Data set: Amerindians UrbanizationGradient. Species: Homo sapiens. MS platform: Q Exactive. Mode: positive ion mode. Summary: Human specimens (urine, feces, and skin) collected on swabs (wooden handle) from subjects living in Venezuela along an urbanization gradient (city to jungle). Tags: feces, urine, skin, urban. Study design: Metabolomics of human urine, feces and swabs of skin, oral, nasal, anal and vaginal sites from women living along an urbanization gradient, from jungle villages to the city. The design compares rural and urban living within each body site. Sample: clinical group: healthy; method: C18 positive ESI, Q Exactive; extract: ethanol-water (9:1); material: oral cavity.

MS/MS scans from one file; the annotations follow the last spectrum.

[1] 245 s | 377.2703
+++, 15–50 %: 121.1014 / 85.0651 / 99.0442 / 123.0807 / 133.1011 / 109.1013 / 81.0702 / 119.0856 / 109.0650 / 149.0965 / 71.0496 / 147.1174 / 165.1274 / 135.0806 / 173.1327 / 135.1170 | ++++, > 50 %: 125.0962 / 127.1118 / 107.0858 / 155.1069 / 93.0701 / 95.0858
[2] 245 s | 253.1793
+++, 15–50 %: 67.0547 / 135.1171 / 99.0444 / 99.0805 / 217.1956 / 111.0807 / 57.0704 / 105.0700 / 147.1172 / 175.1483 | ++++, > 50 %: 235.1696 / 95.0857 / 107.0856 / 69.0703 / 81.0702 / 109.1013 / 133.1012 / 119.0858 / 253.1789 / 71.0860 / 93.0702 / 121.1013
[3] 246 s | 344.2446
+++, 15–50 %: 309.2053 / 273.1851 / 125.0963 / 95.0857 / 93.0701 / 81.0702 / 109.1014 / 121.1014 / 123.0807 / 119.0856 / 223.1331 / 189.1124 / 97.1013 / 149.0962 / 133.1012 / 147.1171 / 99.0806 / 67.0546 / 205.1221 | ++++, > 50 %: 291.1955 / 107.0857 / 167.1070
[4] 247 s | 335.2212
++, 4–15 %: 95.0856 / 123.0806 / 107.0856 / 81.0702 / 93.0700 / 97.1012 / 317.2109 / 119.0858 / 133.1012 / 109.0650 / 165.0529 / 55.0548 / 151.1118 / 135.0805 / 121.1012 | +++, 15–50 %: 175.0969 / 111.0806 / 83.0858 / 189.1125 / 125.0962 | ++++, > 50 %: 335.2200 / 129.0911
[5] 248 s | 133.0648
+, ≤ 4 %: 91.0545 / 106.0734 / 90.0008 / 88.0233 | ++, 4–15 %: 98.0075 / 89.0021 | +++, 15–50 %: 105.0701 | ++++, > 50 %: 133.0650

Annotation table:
1 (377.2703): Ion formula probably C23H37O4+. Another ion of the same compound would help confirm this.
Peaks: 173.1327 = C13H17+ | 165.1274 = C11H17O+ | 155.1069 = C9H15O2+ | 149.0965 = C10H13O+ | 147.1174 = C11H15+ | 135.1170 = C10H15+ | 127.1118 = C8H15O+ | 119.0856 = C9H11+ | 109.1013 = C8H13+ | 109.0650 = C7H9O+ | 107.0858 = C8H11+ | 99.0442 = C5H7O2+ | 95.0858 = C7H11+ | 93.0701 = C7H9+ | 85.0651 = C5H9O+ | 81.0702 = C6H9+ | 71.0496 = C4H7O+
2 (253.1793): Ion formula C15H25O3+; adduct and structure open.
Peaks: 253.1789 = precursor | 235.1696 = C15H23O2+ (loss of H2O) | 175.1483 = C13H19+ (loss of C2H6O3) | 147.1172 = C11H15+ | 135.1171 = C10H15+ | 119.0858 = C9H11+ | 111.0807 = C7H11O+ | 109.1013 = C8H13+ | 107.0856 = C8H11+ | 105.0700 = C8H9+ | 99.0805 = C6H11O+ | 99.0444 = C5H7O2+ | 95.0857 = C7H11+ | 93.0702 = C7H9+ | 81.0702 = C6H9+ | 71.0860 = C5H11+ | 69.0703 = C5H9+ | 67.0547 = C5H7+ | 57.0704 = C4H9+
3 (344.2446): Likely formula C18H30O5 ([M+NH4]+, ion C18H34NO5+).
Peaks: 309.2053 = C18H29O4+ (loss of H2O + NH3) | 291.1955 = C18H27O3+ (loss of 2 H2O + NH3) | 273.1851 = C18H25O2+ (loss of H9NO3) | 189.1124 = C9H17O4+ | 167.1070 = C10H15O2+ | 149.0962 = C10H13O+ | 147.1171 = C11H15+ | 119.0856 = C9H11+ | 109.1014 = C8H13+ | 107.0857 = C8H11+ | 99.0806 = C6H11O+ | 97.1013 = C7H13+ | 95.0857 = C7H11+ | 93.0701 = C7H9+ | 81.0702 = C6H9+ | 67.0546 = C5H7+
4 (335.2212): Ion formula probably C20H31O4+.
Peaks: 335.2200 = precursor | 317.2109 = C20H29O3+ (loss of H2O) | 189.1125 = C9H17O4+ | 175.0969 = C8H15O4+ | 151.1118 = C10H15O+ | 129.0911 = C7H13O2+ | 119.0858 = C9H11+ | 111.0806 = C7H11O+ | 109.0650 = C7H9O+ | 107.0856 = C8H11+ | 97.1012 = C7H13+ | 95.0856 = C7H11+ | 93.0700 = C7H9+ | 83.0858 = C6H11+ | 81.0702 = C6H9+ | 55.0548 = C4H7+
5 (133.0648): Ion formula C9H9O+; adduct and structure open.
Peaks: 133.0650 = precursor | 105.0701 = C8H9+ (loss of CO) | 91.0545 = C7H7+ (loss of C2H2O)
